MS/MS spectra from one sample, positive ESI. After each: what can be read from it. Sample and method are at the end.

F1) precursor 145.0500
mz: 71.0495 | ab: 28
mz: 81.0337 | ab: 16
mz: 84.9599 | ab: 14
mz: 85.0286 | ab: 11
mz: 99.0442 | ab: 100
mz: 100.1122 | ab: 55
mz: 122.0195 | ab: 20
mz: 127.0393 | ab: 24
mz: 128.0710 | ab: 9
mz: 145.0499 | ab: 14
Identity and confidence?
The ion is C6H9O4+. Confidence 1.00. Observed at 154 s.
Peak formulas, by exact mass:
- 71.0495 C4H7O+ (C2H2O3 lost)
- 81.0337 C5H5O+ (CH2O2 + H2O lost)
- 85.0286 C4H5O2+ (C2H4O2 lost)
- 99.0442 C5H7O2+ (CH2O2 lost)
- 127.0393 C6H7O3+ (H2O lost)
- 145.0499 C6H9O4+ (precursor)

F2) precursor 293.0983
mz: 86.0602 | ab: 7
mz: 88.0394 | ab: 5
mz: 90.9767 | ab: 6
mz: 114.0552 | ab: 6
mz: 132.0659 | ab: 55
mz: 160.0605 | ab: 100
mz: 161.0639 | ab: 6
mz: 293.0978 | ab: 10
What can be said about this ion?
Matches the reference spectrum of EDTA. Formula C10H16N2O8, ion [M+H]+, structure O=C(O)CN(CCN(CC(=O)O)CC(=O)O)CC(=O)O. (Carboxylic acids and derivatives). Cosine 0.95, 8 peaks. Observed at 162 s.
Peak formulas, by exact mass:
- 86.0602 C4H8NO+
- 88.0394 C3H6NO2+
- 114.0552 C5H8NO2+ (C5H9NO6 lost)
- 132.0659 C5H10NO3+ (C5H7NO5 lost)
- 160.0605 C6H10NO4+ (C4H7NO4 lost)
- 293.0978 C10H17N2O8+ (precursor)

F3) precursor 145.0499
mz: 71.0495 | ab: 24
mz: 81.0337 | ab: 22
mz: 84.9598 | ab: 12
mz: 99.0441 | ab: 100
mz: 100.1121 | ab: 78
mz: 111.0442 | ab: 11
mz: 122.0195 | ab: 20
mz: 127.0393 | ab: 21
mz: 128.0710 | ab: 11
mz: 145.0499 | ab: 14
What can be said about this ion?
The ion is C6H9O4+. Confidence 1.00. Observed at 164 s.
Peak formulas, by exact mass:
- 71.0495 C4H7O+ (C2H2O3 lost)
- 81.0337 C5H5O+ (CH2O2 + H2O lost)
- 99.0441 C5H7O2+ (CH2O2 lost)
- 127.0393 C6H7O3+ (H2O lost)
- 145.0499 C6H9O4+ (precursor)

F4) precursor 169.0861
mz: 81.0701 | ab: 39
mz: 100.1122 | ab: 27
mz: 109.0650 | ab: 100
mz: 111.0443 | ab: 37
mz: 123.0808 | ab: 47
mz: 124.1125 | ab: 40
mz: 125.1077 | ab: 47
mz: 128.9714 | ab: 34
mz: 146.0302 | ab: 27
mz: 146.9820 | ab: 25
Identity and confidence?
C9H13O3+; most likely C9H12O3 as [M+H]+. No structure assigned. Confidence 0.92. Observed at 165 s.
Possible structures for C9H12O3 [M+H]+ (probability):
- 3,5-dimethyl-5-(2-oxopropyl)furan-2-one, CC(=O)CC1(C)C=C(C)C(=O)O1, p=10%
- 3-methyl-2-(3-oxobutyl)-2H-furan-5-one, CC(=O)CCC1OC(=O)C=C1C, p=9%
- CC(=O)CCC1=C(C)COC1=O (in silico), p=6%
- other, p=75%
Peak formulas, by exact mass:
- 81.0701 C6H9+ (C3H4O3 lost)
- 109.0650 C7H9O+ (C2H4O2 lost)
- 111.0443 C6H7O2+ (C3H6O lost)
- 123.0808 C8H11O+ (CH2O2 lost)

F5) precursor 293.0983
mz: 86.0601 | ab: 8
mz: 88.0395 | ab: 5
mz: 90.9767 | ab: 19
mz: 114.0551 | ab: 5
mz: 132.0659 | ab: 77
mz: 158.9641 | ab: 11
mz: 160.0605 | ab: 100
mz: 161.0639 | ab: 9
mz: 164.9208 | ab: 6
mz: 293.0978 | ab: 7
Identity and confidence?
C10H16N2O8, seen as [M+H]+. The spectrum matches EDTA, O=C(O)CN(CCN(CC(=O)O)CC(=O)O)CC(=O)O (MSI level 2). Stereochemistry is not determined. Belongs to Organic acids and derivatives > Carboxylic acids and derivatives. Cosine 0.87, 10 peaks. Observed at 183 s.
Peak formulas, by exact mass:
- 86.0601 C4H8NO+
- 88.0395 C3H6NO2+
- 114.0551 C5H8NO2+ (C5H9NO6 lost)
- 132.0659 C5H10NO3+ (C5H7NO5 lost)
- 160.0605 C6H10NO4+ (C4H7NO4 lost)
- 293.0978 C10H17N2O8+ (precursor)

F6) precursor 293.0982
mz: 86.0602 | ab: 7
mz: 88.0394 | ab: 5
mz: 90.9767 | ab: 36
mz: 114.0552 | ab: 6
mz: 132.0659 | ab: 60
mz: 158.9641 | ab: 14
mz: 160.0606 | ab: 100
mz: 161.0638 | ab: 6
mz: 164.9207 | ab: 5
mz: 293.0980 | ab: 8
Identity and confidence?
C10H16N2O8, seen as [M+H]+; assigned to EDTA, O=C(O)CN(CCN(CC(=O)O)CC(=O)O)CC(=O)O. Class: Carboxylic acids and derivatives. Confidence 0.92. Observed at 194 s.
Possible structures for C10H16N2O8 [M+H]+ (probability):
- EDTA, O=C(O)CN(CCN(CC(=O)O)CC(=O)O)CC(=O)O, p=92%
- other, p=8%
Peak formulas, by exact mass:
- 86.0602 C4H8NO+
- 88.0394 C3H6NO2+
- 114.0552 C5H8NO2+ (C5H9NO6 lost)
- 132.0659 C5H10NO3+ (C5H7NO5 lost)
- 160.0606 C6H10NO4+ (C4H7NO4 lost)
- 293.0980 C10H17N2O8+ (precursor)

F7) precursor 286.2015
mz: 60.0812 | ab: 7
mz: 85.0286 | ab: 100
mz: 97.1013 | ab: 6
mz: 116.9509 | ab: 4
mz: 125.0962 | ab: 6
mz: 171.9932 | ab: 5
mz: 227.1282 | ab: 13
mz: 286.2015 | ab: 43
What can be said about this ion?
Fragments are those of a acylcarnitine. Mass fits CAR 8:1, C15H27NO4, as [M+H]+. The chain is known only by its carbons and double bonds. Observed at 198 s.
Peak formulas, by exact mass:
- 60.0812 C3H10N+
- 85.0286 C4H5O2+
- 97.1013 C7H13+ (C8H15NO4 lost)
- 125.0962 C8H13O+ (C7H15NO3 lost)
- 227.1282 C12H19O4+ (C3H9N lost)
- 286.2015 C15H28NO4+ (precursor)

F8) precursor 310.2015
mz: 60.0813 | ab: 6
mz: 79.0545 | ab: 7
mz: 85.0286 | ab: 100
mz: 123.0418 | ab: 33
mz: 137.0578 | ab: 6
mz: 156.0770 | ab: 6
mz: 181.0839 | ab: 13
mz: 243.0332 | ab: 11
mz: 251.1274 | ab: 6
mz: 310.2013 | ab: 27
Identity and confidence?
CAR 10:3, C17H27NO4, [M+H]+; acylcarnitine by its class-specific fragments. The chain is known only by its carbons and double bonds. Observed at 209 s.
Peak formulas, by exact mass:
- 60.0813 C3H10N+
- 79.0545 C6H7+
- 85.0286 C4H5O2+
- 251.1274 C14H19O4+ (C3H9N lost)
- 310.2013 C17H28NO4+ (precursor)

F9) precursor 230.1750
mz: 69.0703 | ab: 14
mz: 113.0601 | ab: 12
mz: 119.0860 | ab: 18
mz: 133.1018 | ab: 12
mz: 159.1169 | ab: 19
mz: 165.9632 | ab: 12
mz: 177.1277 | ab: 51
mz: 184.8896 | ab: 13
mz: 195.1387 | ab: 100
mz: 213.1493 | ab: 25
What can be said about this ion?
C12H24NO3+; most likely C12H20O3 as [M+NH4]+. No structure assigned. Confidence 0.93. Observed at 222 s.
Peak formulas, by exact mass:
- 69.0703 C5H9+ (C7H15NO3 lost)
- 113.0601 C6H9O2+ (C6H15NO lost)
- 119.0860 C9H11+ (C3H13NO3 lost)
- 133.1018 C10H13+ (C2H11NO3 lost)
- 159.1169 C12H15+ (H9NO3 lost)
- 177.1277 C12H17O+ (2 H2O + NH3 lost)
- 195.1387 C12H19O2+ (H2O + NH3 lost)
- 213.1493 C12H21O3+ (NH3 lost)

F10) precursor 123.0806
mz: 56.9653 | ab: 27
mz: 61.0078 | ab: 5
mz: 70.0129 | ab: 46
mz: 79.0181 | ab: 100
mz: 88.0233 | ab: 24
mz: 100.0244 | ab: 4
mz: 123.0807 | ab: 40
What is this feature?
C8H11O+; most likely C8H10O as [M+H]+. No structure assigned. Confidence 0.98. Observed at 223 s.
Peak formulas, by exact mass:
- 79.0181 C5H3O+ (C3H8 lost)
- 123.0807 C8H11O+ (precursor)

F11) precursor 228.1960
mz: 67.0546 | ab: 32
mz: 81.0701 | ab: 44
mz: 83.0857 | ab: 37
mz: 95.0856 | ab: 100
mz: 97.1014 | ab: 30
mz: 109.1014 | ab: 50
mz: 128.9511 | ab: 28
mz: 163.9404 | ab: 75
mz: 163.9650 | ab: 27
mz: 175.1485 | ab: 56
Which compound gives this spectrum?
The ion is C13H26NO2+. Confidence 1.00. Observed at 238 s.
Peak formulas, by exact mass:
- 67.0546 C5H7+ (C8H19NO2 lost)
- 81.0701 C6H9+ (C7H17NO2 lost)
- 83.0857 C6H11+ (C7H15NO2 lost)
- 95.0856 C7H11+ (C6H15NO2 lost)
- 97.1014 C7H13+ (C6H13NO2 lost)
- 109.1014 C8H13+ (C5H13NO2 lost)
- 175.1485 C13H19+ (2 H2O + NH3 lost)

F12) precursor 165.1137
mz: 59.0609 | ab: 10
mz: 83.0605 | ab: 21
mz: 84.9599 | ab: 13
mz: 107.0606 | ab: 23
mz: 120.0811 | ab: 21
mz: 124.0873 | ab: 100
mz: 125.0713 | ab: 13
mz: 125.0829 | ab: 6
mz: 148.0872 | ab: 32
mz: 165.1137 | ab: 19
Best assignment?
The ion is C8H13N4+. Confidence 1.00. Observed at 391 s.
Peak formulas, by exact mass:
- 59.0609 C2H7N2+ (C6H6N2 lost)
- 83.0605 C4H7N2+ (C4H6N2 lost)
- 107.0606 C6H7N2+ (C2H6N2 lost)
- 124.0873 C6H10N3+ (C2H3N lost)
- 125.0829 C5H9N4+ (C3H4 lost)
- 148.0872 C8H10N3+ (NH3 lost)
- 165.1137 C8H13N4+ (precursor)

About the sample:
Organism or sample type: Homo sapiens
MS platform: Q Exactive
Study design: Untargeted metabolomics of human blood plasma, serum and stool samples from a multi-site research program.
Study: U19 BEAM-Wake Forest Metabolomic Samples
